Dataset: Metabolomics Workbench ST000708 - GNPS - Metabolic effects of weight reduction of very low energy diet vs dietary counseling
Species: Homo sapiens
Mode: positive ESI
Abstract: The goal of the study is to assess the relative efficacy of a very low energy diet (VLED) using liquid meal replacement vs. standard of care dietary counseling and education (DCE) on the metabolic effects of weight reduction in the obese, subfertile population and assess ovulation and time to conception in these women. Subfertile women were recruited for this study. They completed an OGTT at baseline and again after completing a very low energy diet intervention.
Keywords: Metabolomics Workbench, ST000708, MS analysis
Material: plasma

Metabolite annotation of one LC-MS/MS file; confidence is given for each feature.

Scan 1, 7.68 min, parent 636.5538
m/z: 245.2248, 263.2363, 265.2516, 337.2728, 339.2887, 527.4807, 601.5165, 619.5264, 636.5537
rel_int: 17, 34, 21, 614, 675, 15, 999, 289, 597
ann: -, -, -, C21H37O3+, C21H39O3+, -, C39H69O4+ (H2O + NH3 lost), C39H71O5+ (NH3 lost), C39H74NO5+ (precursor)
Head-group and chain ions give diacylglycerol: DG 18:1_18:2, C39H70O5, [M+NH4]+.

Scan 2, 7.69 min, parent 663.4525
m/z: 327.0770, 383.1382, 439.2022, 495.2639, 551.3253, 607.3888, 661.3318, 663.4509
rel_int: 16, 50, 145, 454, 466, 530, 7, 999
ann: -, C22H24O4P+, C26H32O4P+, C30H40O4P+ (C12H24 lost), C34H48O4P+ (C8H16 lost), C38H56O4P+ (C4H8 lost), -, C42H64O4P+ (precursor)
Level 2: Tris(2,4-di-tert-butylphenyl)phosphate | C42H63O4P | [M+H]+ | CC(C)(C)c1ccc(OP(=O)(Oc2ccc(C(C)(C)C)cc2C(C)(C)C)Oc2ccc(C(C)(C)C)cc2C(C)(C)C)c(C(C)(C)C)c1

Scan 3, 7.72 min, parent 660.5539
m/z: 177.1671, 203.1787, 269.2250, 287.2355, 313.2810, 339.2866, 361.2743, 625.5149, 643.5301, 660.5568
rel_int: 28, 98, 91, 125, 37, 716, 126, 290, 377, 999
ann: -, C15H23+, -, -, -, -, C23H37O3+, -, C39H72NaO5+ (NH3 lost), C39H75NNaO5+ (precursor)
Composition C39H75NNaO5+; not identified further. This ion alone may not settle the call. (p = 0.98)

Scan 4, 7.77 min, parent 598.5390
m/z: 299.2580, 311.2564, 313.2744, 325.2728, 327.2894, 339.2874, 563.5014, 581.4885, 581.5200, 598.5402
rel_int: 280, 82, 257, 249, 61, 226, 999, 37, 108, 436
ann: C18H35O3+, C19H35O3+, C19H37O3+, C20H37O3+, C20H39O3+, C21H39O3+, C36H67O4+ (H2O + NH3 lost), -, -, C36H72NO5+ (precursor)
Fragments are those of a diacylglycerol. Mass fits DG 33:1, C36H68O5, as [M+NH4]+.

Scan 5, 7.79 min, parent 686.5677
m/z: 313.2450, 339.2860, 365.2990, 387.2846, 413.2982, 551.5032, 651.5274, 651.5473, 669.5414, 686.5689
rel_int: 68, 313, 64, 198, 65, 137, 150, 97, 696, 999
ann: -, C21H39O3+, -, -, -, C35H67O4+ (C8H9NO lost), -, -, C43H73O5+ (NH3 lost), C43H76NO5+ (precursor)
Level 3: DG 18:1_22:5 | C43H72O5 | [M+NH4]+. Double-bond positions are not determined.

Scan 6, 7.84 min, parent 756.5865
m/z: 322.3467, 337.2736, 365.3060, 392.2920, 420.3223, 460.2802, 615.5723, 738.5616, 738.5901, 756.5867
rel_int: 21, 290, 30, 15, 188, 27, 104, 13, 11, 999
ann: C22H44N+, C21H37O3+, C23H41O3+, -, C22H47NO4P+, C23H43NO6P+, C41H75O3+ (C2H8NO4P lost), -, -, C43H83NO7P+ (precursor)
Likely formula C43H82NO7P ([M+H]+, ion C43H83NO7P+). Likely class: Glycerophospholipids. (p = 0.99)

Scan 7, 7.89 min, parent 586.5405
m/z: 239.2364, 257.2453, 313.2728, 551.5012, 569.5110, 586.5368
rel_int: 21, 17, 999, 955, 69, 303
ann: -, -, C19H37O3+, C35H67O4+ (H2O + NH3 lost), C35H69O5+ (NH3 lost), C35H72NO5+ (precursor)
Lipid: DG 16:0_16:0 (C35H68O5, [M+NH4]+).

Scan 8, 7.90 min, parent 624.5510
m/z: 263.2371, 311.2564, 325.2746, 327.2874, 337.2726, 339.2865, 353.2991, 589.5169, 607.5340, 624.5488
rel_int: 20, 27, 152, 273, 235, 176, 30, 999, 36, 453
ann: -, -, C20H37O3+, C20H39O3+, C21H37O3+, C21H39O3+, -, C38H69O4+ (H2O + NH3 lost), -, C38H74NO5+ (precursor)
Likely formula C38H70O5 ([M+NH4]+, ion C38H74NO5+). Likely class: Glycerolipids. (p = 0.98)

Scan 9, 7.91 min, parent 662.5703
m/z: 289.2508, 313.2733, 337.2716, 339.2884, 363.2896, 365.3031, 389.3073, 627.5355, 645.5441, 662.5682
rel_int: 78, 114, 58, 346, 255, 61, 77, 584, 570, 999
ann: C20H33O+, C19H37O3+, C21H37O3+, C21H39O3+, C23H39O3+, C23H41O3+, -, C41H71O4+ (H2O + NH3 lost), C41H73O5+ (NH3 lost), C41H76NO5+ (precursor)
diacylglycerol; DG 18:1_20:3; C41H72O5; [M+NH4]+.

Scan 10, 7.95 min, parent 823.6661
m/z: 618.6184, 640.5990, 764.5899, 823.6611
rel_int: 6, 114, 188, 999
ann: -, -, C43H84NNaO6P+ (C3H9N lost), C46H93N2NaO6P+ (precursor)
[M+Na]+ of SM 41:1;O2, C46H93N2O6P. (p = 0.95)

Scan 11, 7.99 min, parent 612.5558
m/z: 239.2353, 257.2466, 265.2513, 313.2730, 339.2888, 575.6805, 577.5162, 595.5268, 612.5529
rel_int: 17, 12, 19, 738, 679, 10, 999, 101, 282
ann: -, -, -, C19H37O3+, C21H39O3+, -, C37H69O4+ (H2O + NH3 lost), C37H71O5+ (NH3 lost), C37H74NO5+ (precursor)
Head-group and chain ions give diacylglycerol: DG 16:0_18:1, C37H70O5, [M+NH4]+. Double-bond positions are not determined.

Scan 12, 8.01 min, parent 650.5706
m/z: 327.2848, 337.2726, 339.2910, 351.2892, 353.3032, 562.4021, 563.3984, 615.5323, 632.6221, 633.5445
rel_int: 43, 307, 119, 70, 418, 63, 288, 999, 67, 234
ann: -, C21H37O3+, -, C22H39O3+, C22H41O3+, -, -, C40H71O4+ (H2O + NH3 lost), -, C40H73O5+ (NH3 lost)
diacylglycerol; DG 18:2_19:1; C40H72O5; [M+NH4]+.

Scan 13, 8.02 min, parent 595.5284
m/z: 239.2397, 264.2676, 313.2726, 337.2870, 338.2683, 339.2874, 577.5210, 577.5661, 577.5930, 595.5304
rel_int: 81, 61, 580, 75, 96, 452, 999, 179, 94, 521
ann: -, -, C19H37O3+, -, -, C21H39O3+, C37H69O4+ (H2O lost), -, -, C37H71O5+ (precursor)
Likely formula C37H70O5 ([M+H]+, ion C37H71O5+). Likely class: Glycerolipids. (p = 0.96)

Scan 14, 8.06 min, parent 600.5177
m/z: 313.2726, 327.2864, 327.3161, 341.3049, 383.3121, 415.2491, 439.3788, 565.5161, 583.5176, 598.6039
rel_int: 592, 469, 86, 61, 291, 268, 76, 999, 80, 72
ann: C19H37O3+, C20H39O3+, -, C21H41O3+, C23H43O4+, -, C27H51O4+ (C8H19NO2 lost), -, -, -
Lipid: TG 32:0 (C35H66O6, [M+NH4]+). Only the total of carbons and double bonds is known.

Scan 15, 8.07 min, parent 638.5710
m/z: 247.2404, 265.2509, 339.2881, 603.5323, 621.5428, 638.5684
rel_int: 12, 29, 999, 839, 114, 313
ann: -, -, C21H39O3+, C39H71O4+ (H2O + NH3 lost), C39H73O5+ (NH3 lost), C39H76NO5+ (precursor)
Head-group and chain ions give diacylglycerol: DG 18:1_18:1, C39H72O5, [M+NH4]+.

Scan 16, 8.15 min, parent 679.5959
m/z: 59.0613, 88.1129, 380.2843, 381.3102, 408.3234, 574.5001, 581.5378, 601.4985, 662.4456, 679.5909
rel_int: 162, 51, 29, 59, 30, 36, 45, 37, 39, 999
ann: C2H7N2+, C5H14N+, -, C22H41N2O3+, C25H44O4+•, -, C39H69N2O+ (C2H10O4 lost), -, -, C41H79N2O5+ (precursor)
Composition C41H79N2O5+; not identified further. This ion alone may not settle the call. (p = 0.90)

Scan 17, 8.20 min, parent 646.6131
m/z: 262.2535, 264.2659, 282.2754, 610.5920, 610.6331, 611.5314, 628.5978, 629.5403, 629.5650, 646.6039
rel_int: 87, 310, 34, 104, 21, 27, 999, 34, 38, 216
ann: C18H32N+, C18H34N+, -, C42H76NO+ (2 H2O lost), -, -, C42H78NO2+ (H2O lost), -, -, C42H80NO3+ (precursor)
ceramide; Cer 18:1;O2/24:2; C42H79NO3; [M+H]+.

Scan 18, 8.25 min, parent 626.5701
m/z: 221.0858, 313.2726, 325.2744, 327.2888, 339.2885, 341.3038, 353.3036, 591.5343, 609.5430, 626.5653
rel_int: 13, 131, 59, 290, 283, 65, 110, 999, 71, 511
ann: -, C19H37O3+, C20H37O3+, C20H39O3+, C21H39O3+, C21H41O3+, C22H41O3+, C38H71O4+ (H2O + NH3 lost), C38H73O5+ (NH3 lost), C38H76NO5+ (precursor)
Fragments are those of a diacylglycerol. Mass fits DG 35:1, C38H72O5, as [M+NH4]+.

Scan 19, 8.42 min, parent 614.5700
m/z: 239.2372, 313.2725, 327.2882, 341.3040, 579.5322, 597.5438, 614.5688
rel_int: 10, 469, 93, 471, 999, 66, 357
ann: -, C19H37O3+, C20H39O3+, C21H41O3+, C37H71O4+ (H2O + NH3 lost), C37H73O5+ (NH3 lost), C37H76NO5+ (precursor)
diacylglycerol; DG 16:0_18:0; C37H72O5; [M+NH4]+.

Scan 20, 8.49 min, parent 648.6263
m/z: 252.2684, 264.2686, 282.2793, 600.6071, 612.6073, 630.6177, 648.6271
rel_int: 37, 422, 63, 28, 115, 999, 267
ann: -, C18H34N+, C18H36NO+, -, C42H78NO+ (2 H2O lost), C42H80NO2+ (H2O lost), C42H82NO3+ (precursor)
Head-group and chain ions give ceramide: Cer 18:1;O2/24:1, C42H81NO3, [M+H]+. Double-bond positions are not determined.

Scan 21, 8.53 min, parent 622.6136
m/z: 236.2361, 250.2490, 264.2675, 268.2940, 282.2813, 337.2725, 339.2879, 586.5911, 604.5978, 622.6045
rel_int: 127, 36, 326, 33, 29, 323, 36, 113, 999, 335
ann: C16H30N+, -, C18H34N+, -, -, C21H37O3+, -, C40H76NO+ (2 H2O lost), C40H78NO2+ (H2O lost), C40H80NO3+ (precursor)
Fragments are those of a ceramide. Mass fits Cer 40:1;O2, C40H79NO3, as [M+H]+.

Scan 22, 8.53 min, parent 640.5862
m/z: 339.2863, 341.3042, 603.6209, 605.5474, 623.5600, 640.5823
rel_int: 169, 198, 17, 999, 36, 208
ann: C21H39O3+, C21H41O3+, -, C39H73O4+ (H2O + NH3 lost), -, C39H78NO5+ (precursor)
Likely formula C39H74O5 ([M+NH4]+, ion C39H78NO5+). Likely class: Glycerolipids. (p = 1.00)

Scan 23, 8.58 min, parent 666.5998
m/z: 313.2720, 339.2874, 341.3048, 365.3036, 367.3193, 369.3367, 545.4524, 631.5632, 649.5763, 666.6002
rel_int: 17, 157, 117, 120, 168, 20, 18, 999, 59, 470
ann: -, C21H39O3+, C21H41O3+, C23H41O3+, C23H43O3+, -, -, C41H75O4+ (H2O + NH3 lost), C41H77O5+ (NH3 lost), C41H80NO5+ (precursor)
Likely formula C41H76O5 ([M+NH4]+, ion C41H80NO5+). Likely class: Glycerolipids. (p = 0.99)

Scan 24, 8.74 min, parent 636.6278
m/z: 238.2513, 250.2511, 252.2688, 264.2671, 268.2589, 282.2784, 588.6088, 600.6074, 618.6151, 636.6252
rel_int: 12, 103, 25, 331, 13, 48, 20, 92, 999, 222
ann: -, C17H32N+, -, C18H34N+, -, C18H36NO+, -, C41H78NO+ (2 H2O lost), C41H80NO2+ (H2O lost), C41H82NO3+ (precursor)
Fragments are those of a ceramide. Mass fits Cer 41:1;O2, C41H81NO3, as [M+H]+. Sum composition; the individual chains are not resolved.

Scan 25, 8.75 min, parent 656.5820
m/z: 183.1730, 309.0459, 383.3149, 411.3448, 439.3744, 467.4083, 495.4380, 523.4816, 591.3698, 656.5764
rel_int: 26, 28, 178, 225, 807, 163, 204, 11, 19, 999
ann: -, -, C23H43O4+, C25H47O4+, C27H51O4+, C29H55O4+ (C10H23NO2 lost), C31H59O4+ (C8H19NO2 lost), -, -, C39H78NO6+ (precursor)
[M+NH4]+ of TG 36:0, C39H74O6 (rule-based lipid annotation). Sum composition; the individual chains are not resolved.

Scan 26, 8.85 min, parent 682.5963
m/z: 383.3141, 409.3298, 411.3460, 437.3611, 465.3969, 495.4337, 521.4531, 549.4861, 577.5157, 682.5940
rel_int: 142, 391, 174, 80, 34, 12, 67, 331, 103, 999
ann: C23H43O4+, C25H45O4+, C25H47O4+, C27H49O4+, -, -, C33H61O4+ (C8H19NO2 lost), C35H65O4+ (C6H15NO2 lost), C37H69O4+ (C4H11NO2 lost), C41H80NO6+ (precursor)
Level 3: TG 38:1 | C41H76O6 | [M+NH4]+. Sum composition; the individual chains are not resolved.

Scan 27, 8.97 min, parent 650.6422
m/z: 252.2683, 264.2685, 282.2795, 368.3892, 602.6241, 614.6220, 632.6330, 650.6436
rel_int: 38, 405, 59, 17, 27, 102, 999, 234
ann: -, C18H34N+, C18H36NO+, -, -, C42H80NO+ (2 H2O lost), C42H82NO2+ (H2O lost), C42H84NO3+ (precursor)
Cer 18:1;O2/24:0, C42H83NO3, [M+H]+; ceramide by its class-specific fragments. Double-bond positions are not determined.

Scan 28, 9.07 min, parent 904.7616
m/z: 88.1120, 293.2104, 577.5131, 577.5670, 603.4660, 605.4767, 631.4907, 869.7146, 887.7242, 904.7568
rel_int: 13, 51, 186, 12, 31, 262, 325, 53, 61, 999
ann: -, C18H29O3+, C37H69O4+, -, -, C37H65O6+, C39H67O6+, -, -, C55H102NO8+ (precursor)
Level 3: C55H98O8 | [M+NH4]+ | TG 52:4;O2 or isomer. Only the total of carbons and double bonds is known. (triacylglycerol)

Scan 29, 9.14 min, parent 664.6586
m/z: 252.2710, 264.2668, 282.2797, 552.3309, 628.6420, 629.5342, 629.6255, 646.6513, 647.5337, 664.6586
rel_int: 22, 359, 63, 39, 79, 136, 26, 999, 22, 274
ann: -, C18H34N+, C18H36NO+, -, C43H82NO+ (2 H2O lost), -, -, C43H84NO2+ (H2O lost), -, C43H86NO3+ (precursor)
ceramide; Cer 18:1;O2/25:0; C43H85NO3; [M+H]+. Double-bond positions are not determined.

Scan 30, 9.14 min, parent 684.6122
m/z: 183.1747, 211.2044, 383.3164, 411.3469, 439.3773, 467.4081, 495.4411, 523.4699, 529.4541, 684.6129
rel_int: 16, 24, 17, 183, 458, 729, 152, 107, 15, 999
ann: -, -, -, C25H47O4+, C27H51O4+, C29H55O4+, C31H59O4+ (C10H23NO2 lost), C33H63O4+ (C8H19NO2 lost), -, C41H82NO6+ (precursor)
[M+NH4]+ of TG 38:0, C41H78O6 (rule-based lipid annotation).

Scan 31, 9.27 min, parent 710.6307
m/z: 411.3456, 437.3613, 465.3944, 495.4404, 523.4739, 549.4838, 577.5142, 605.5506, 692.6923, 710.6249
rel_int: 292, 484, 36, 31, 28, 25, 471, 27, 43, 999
ann: C25H47O4+, C27H49O4+, C29H53O4+, C31H59O4+, C33H63O4+ (C10H21NO2 lost), C35H65O4+ (C8H19NO2 lost), C37H69O4+ (C6H15NO2 lost), C39H73O4+ (C4H11NO2 lost), -, C43H84NO6+ (precursor)
[M+NH4]+ of TG 40:1, C43H80O6 (rule-based lipid annotation).

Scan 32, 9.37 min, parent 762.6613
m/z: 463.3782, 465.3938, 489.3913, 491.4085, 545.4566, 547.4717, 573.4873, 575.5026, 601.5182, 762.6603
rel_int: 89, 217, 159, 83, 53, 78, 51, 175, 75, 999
ann: C29H51O4+, C29H53O4+, C31H53O4+, C31H55O4+, C35H61O4+, C35H63O4+, C37H65O4+ (C10H23NO2 lost), C37H67O4+ (C10H21NO2 lost), C39H69O4+ (C8H19NO2 lost), C47H88NO6+ (precursor)
[M+NH4]+ of TG 44:3, C47H84O6 (rule-based lipid annotation).

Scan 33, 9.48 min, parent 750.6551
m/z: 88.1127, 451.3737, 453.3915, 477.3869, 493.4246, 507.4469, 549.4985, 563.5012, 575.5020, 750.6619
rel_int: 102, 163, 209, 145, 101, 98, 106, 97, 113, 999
ann: -, C28H51O4+, C28H53O4+, -, C31H57O4+, -, -, C36H67O4+ (C10H21NO2 lost), C37H67O4+ (C9H21NO2 lost), C46H88NO6+ (precursor)
Composition C46H88NO6+; not identified further. Likely class: Glycerolipids. (p = 0.99)

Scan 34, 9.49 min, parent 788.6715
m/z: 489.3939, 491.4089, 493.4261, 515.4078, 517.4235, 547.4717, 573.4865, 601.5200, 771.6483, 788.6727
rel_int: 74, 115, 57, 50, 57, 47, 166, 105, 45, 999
ann: C31H53O4+, C31H55O4+, C31H57O4+, C33H55O4+, C33H57O4+, C35H63O4+, C37H65O4+, C39H69O4+ (C10H21NO2 lost), C49H87O6+ (NH3 lost), C49H90NO6+ (precursor)
Lipid: TG 46:4 (C49H86O6, [M+NH4]+). Sum composition; the individual chains are not resolved.

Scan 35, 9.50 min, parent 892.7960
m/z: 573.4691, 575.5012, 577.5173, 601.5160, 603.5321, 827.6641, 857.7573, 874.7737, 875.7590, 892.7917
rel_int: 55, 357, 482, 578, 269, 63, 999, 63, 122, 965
ann: C33H65O7+, C37H67O4+, C37H69O4+, -, C39H71O4+, -, C55H101O6+ (H2O + NH3 lost), -, -, C55H106NO7+ (precursor)
Likely formula C55H102O7 ([M+NH4]+, ion C55H106NO7+). Likely class: Glycerolipids. (p = 0.96)

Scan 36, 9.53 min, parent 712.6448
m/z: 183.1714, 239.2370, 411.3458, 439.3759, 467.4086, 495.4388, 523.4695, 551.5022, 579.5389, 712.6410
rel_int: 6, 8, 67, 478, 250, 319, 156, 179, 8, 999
ann: -, -, C25H47O4+, C27H51O4+, C29H55O4+, C31H59O4+, C33H63O4+ (C10H23NO2 lost), C35H67O4+ (C8H19NO2 lost), -, C43H86NO6+ (precursor)
triacylglycerol; TG 40:0; C43H82O6; [M+NH4]+. Sum composition; the individual chains are not resolved.

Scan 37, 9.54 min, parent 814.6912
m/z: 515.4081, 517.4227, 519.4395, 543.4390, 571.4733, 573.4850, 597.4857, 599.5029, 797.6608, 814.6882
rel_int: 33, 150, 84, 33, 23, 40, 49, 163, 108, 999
ann: C33H55O4+, C33H57O4+, C33H59O4+, C35H59O4+, C37H63O4+, C37H65O4+, C39H65O4+, C39H67O4+, C51H89O6+ (NH3 lost), C51H92NO6+ (precursor)
[M+NH4]+ of TG 48:5, C51H88O6 (rule-based lipid annotation). Only the total of carbons and double bonds is known.

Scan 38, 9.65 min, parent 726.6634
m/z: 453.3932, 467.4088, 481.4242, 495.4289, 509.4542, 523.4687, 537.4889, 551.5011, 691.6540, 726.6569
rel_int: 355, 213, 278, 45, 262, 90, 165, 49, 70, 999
ann: C28H53O4+, C29H55O4+, C30H57O4+, -, C32H61O4+, C33H63O4+, C34H65O4+ (C10H23NO2 lost), C35H67O4+ (C9H21NO2 lost), -, C44H88NO6+ (precursor)
[M+NH4]+ of TG 41:0, C44H84O6 (rule-based lipid annotation). Sum composition; the individual chains are not resolved.
